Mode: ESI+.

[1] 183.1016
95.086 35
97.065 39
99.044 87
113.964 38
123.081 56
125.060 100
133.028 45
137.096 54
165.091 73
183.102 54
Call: Composition C10H15O3+; not identified further. RT 93 s.

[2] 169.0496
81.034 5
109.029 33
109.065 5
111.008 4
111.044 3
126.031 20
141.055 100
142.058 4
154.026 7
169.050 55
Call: C8H9O4+; most likely C8H8O4 as [M+H]+. No structure assigned. RT 102 s.
Chance of each structure for C8H8O4 [M+H]+: 2,6-Dimethoxyquinone, COC1=CC(=O)C=C(OC)C1=O: 30%; 2,5-Dimethoxy-1,4-benzoquinone, COC1=CC(=O)C(OC)=CC1=O: 17%; 4,5-dimethoxycyclohexa-3,5-diene-1,2-dione, COC1=CC(=O)C(=O)C=C1OC: 9%; 3,5-dimethoxycyclohexa-3,5-diene-1,2-dione, COC1=CC(=O)C(=O)C(OC)=C1: 5%; other: 39%

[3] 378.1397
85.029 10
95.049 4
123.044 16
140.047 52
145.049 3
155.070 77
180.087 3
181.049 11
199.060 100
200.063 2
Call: [M+NH4]+ of C15H20O10: Glucosyringic acid, COc1cc(C(=O)O)cc(OC)c1OC1OC(CO)C(O)C(O)C1O, or an isomer much like it. RT 42 s.
Chance of each structure for C15H20O10 [M+NH4]+: Glucosyringic acid, COc1cc(C(=O)O)cc(OC)c1OC1OC(CO)C(O)C(O)C1O: 40%; Benzoic acid + 1O, 2MeO, O-Hex, COc1cc(C(=O)OC2OC(CO)C(O)C(O)C2O)cc(OC)c1O: 12%; other: 48%

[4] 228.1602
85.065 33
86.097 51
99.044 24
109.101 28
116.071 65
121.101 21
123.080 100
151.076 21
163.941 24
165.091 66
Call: Composition C12H22NO3+; not identified further. RT 74 s.

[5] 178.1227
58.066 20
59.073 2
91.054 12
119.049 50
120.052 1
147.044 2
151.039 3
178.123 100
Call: Composition C11H16NO+; not identified further. Class: Benzene and substituted derivatives. RT 112 s.
Chance of each structure for C11H16NO [M]+: (3-formylphenyl)methyl-trimethylazanium, C[N+](C)(C)Cc1cccc(C=O)c1: 30%; (2-formylphenyl)methyl-trimethylazanium, C[N+](C)(C)Cc1ccccc1C=O: 27%; trimethyl(phenacyl)azanium, C[N+](C)(C)CC(=O)c1ccccc1: 16%; (4-formylphenyl)methyl-trimethylazanium, C[N+](C)(C)Cc1ccc(C=O)cc1: 4%; other: 23%

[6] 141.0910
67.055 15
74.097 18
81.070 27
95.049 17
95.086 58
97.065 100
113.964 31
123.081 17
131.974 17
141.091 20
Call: Composition C8H13O2+; not identified further. RT 107 s.

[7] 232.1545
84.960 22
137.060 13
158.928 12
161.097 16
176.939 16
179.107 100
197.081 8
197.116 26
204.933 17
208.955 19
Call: C11H22NO4+; most likely C11H18O4 as [M+NH4]+. No structure assigned. RT 89 s.

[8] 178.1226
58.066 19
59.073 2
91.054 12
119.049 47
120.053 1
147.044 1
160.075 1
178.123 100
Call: Composition C11H16NO+; not identified further. RT 89 s.
Chance of each structure for C11H16NO [M]+: (3-formylphenyl)methyl-trimethylazanium, C[N+](C)(C)Cc1cccc(C=O)c1: 31%; (2-formylphenyl)methyl-trimethylazanium, C[N+](C)(C)Cc1ccccc1C=O: 27%; trimethyl(phenacyl)azanium, C[N+](C)(C)CC(=O)c1ccccc1: 16%; (4-formylphenyl)methyl-trimethylazanium, C[N+](C)(C)Cc1ccc(C=O)cc1: 4%; other: 22%

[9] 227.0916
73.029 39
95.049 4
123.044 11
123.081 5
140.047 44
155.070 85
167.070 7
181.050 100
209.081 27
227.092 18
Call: C11H15O5+; most likely C11H14O5 as [M+H]+. No structure assigned. RT 117 s.
Chance of each structure for C11H14O5 [M+H]+: COc1cc(C(=O)CCO)cc(OC)c1O: 44%; COc1cc(C(=O)CCO)cc(CO)c1O: 3%; other: 53%

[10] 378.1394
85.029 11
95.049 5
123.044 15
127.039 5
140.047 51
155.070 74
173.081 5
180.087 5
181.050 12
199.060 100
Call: [M+NH4]+ of C15H20O10: Glucosyringic acid, COc1cc(C(=O)O)cc(OC)c1OC1OC(CO)C(O)C(O)C1O, or an isomer much like it. RT 53 s.
Chance of each structure for C15H20O10 [M+NH4]+: Glucosyringic acid, COc1cc(C(=O)O)cc(OC)c1OC1OC(CO)C(O)C(O)C1O: 40%; Benzoic acid + 1O, 2MeO, O-Hex, COc1cc(C(=O)OC2OC(CO)C(O)C(O)C2O)cc(OC)c1O: 12%; other: 48%

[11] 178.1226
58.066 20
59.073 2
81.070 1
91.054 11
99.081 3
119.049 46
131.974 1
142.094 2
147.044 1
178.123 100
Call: Composition C11H16NO+; not identified further. RT 66 s.
Chance of each structure for C11H16NO [M]+: (3-formylphenyl)methyl-trimethylazanium, C[N+](C)(C)Cc1cccc(C=O)c1: 15%; (2-formylphenyl)methyl-trimethylazanium, C[N+](C)(C)Cc1ccccc1C=O: 15%; trimethyl(phenacyl)azanium, C[N+](C)(C)CC(=O)c1ccccc1: 15%; (4-formylphenyl)methyl-trimethylazanium, C[N+](C)(C)Cc1ccc(C=O)cc1: 4%; other: 51%

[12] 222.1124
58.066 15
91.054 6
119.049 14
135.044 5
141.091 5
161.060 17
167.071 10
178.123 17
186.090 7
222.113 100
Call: C12H16NO3+; most likely C12H15NO3 as [M+H]+. No structure assigned. RT 48 s.

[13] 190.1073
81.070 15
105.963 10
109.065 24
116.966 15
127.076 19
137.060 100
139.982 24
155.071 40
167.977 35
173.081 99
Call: C8H16NO4+; most likely C8H12O4 as [M+NH4]+. No structure assigned. RT 74 s.

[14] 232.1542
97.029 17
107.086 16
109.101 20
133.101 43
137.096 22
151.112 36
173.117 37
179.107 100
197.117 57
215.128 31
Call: Composition C11H22NO4+; not identified further. RT 121 s.

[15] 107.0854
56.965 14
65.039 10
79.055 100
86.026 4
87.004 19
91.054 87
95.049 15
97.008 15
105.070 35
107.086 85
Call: Composition C8H11+; not identified further. May be an in-source fragment. RT 64 s.

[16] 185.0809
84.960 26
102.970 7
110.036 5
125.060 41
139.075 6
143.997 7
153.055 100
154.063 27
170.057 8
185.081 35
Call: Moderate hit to 3,4,5-Trimethoxyphenol, COc1cc(O)cc(OC)c1OC; C9H12O4 as [M+H]+. The formula is firmer than the structure. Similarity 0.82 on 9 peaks. RT 99 s.

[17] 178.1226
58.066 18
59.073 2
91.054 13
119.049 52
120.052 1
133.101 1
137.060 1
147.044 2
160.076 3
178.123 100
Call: Composition C11H16NO+; not identified further. RT 123 s.
Chance of each structure for C11H16NO [M]+: (2-formylphenyl)methyl-trimethylazanium, C[N+](C)(C)Cc1ccccc1C=O: 16%; trimethyl(phenacyl)azanium, C[N+](C)(C)CC(=O)c1ccccc1: 9%; (3-formylphenyl)methyl-trimethylazanium, C[N+](C)(C)Cc1cccc(C=O)c1: 6%; other: 69%

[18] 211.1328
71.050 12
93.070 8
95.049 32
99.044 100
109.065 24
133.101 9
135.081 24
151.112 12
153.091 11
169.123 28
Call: Composition C12H19O3+; not identified further. RT 106 s.

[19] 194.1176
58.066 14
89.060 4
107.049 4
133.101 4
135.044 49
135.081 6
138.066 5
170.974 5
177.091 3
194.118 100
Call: Composition C11H16NO2+; not identified further. RT 72 s.

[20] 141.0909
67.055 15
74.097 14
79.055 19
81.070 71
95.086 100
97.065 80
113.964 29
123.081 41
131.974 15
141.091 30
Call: Composition C8H13O2+; not identified further. RT 120 s.

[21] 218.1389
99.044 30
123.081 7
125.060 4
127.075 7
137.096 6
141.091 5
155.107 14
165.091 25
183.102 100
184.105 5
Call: C10H20NO4+; most likely C10H16O4 as [M+NH4]+. No structure assigned. RT 92 s.
Chance of each structure for C10H16O4 [M+NH4]+: 6,9-dioxo-decanoic acid, CC(=O)CCC(=O)CCCCC(=O)O: 18%; other: 82%

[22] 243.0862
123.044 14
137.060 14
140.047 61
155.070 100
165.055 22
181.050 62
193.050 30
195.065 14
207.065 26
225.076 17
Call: C11H15O6+; most likely C11H14O6 as [M+H]+. No structure assigned. RT 82 s.
Chance of each structure for C11H14O6 [M+H]+: 2,3-dihydroxy-1-(4-hydroxy-3,5-dimethoxyphenyl)propan-1-one, COc1cc(C(=O)C(O)CO)cc(OC)c1O: 48%; methyl 2-hydroxy-2-(4-hydroxy-3,5-dimethoxyphenyl)acetate, COC(=O)C(O)c1cc(OC)c(O)c(OC)c1: 4%; other: 48%

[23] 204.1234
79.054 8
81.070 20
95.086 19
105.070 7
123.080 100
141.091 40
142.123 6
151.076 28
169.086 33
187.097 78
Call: Composition C9H18NO4+; not identified further. RT 120 s.

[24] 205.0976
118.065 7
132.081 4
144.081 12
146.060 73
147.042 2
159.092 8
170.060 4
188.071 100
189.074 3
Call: Neutral formula C11H12N2O2 ([M+H]+); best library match Tryptophan, SMILES NC(Cc1c[nH]c2ccccc12)C(=O)O. Could also be O=C(O)CNCc1c[nH]c2ccccc12. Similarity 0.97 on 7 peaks. RT 68 s.

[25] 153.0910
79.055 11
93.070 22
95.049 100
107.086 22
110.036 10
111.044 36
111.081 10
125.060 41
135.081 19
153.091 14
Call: Composition C9H13O2+; not identified further. RT 107 s.

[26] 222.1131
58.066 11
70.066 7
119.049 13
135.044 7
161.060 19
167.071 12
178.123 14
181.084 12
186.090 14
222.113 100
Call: Composition C12H16NO3+; not identified further. RT 58 s.

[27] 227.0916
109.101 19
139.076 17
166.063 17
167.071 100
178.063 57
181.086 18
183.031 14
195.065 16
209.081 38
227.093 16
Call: Composition C11H15O5+; not identified further. RT 103 s.

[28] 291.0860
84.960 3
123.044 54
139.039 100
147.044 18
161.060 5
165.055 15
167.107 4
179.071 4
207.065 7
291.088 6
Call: C15H14O6, seen as [M+H]+. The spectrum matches epicatechin, Oc1cc(O)c2c(c1)OC(c1ccc(O)c(O)c1)C(O)C2 (MSI level 2). Alternative with the same formula: 3`,4,4`,5,7-Pentahydroxyflavan (Oc1cc(O)c2c(c1)OC(c1ccc(O)c(O)c1)CC2O). RT 90 s.

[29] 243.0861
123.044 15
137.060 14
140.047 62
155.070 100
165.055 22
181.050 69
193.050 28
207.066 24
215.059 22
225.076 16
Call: C11H15O6+; most likely C11H14O6 as [M+H]+. No structure assigned. RT 72 s.
Chance of each structure for C11H14O6 [M+H]+: 2,3-dihydroxy-1-(4-hydroxy-3,5-dimethoxyphenyl)propan-1-one, COc1cc(C(=O)C(O)CO)cc(OC)c1O: 48%; methyl 2-hydroxy-2-(4-hydroxy-3,5-dimethoxyphenyl)acetate, COC(=O)C(O)c1cc(OC)c(O)c(OC)c1: 4%; other: 48%

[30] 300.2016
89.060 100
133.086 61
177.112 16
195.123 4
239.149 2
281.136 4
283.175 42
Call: [M+NH4]+ of C12H26O7: Hexaethylene glycol, OCCOCCOCCOCCOCCOCCO. Class: Organooxygen compounds. RT 83 s.
Chance of each structure for C12H26O7 [M+NH4]+: Hexaethylene glycol, OCCOCCOCCOCCOCCOCCO: 94%; other: 6%

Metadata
Species: Homo sapiens
Acquired on: Q Exactive
Extract: ethanol-water (9:1)
Method: C18 positive ESI, Q Exactive
Clinical group: healthy
Material: nasal cavity
Study: Amerindians UrbanizationGradient
